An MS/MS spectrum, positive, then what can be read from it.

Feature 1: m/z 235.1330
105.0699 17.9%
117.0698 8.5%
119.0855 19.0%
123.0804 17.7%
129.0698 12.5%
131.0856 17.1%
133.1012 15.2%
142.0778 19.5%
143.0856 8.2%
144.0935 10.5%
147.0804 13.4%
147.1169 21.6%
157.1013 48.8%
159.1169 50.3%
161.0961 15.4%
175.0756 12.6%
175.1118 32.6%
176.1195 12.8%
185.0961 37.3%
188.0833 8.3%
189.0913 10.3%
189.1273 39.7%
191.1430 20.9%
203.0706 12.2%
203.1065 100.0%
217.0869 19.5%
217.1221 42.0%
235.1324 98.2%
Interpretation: Ion formula C14H19O3+; adduct and structure open. It comes off at 6.4 min.
Peak formulas, by exact mass: 105.0699 C8H9+; 117.0698 C9H9+; 119.0855 C9H11+; 123.0804 C8H11O+; 129.0698 C10H9+; 131.0856 C10H11+; 142.0778 C11H10+•; 143.0856 C11H11+ (loss of C3H8O3); 144.0935 C11H12+•; 147.0804 C10H11O+ (loss of C4H8O2); 147.1169 C11H15+ (loss of C3H4O3); 157.1013 C12H13+ (loss of C2H6O3); 159.1169 C12H15+ (loss of C2H4O3); 161.0961 C11H13O+ (loss of C3H6O2); 175.0756 C11H11O2+ (loss of C3H8O); 175.1118 C12H15O+ (loss of C2H4O2); 176.1195 C12H16O+•; 185.0961 C13H13O+ (loss of CH6O2); 189.0913 C12H13O2+ (loss of C2H6O); 189.1273 C13H17O+ (loss of CH2O2); 191.1430 C13H19O+ (loss of CO2); 203.1065 C13H15O2+ (loss of CH4O); 217.1221 C14H17O2+ (loss of H2O); 235.1324 precursor

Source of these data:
Source given for the study: Ocean Environmental Samples
Acquired on: Q Exactive
Method: Q Exactive
Project: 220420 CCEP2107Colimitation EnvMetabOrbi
Keywords: Ocean
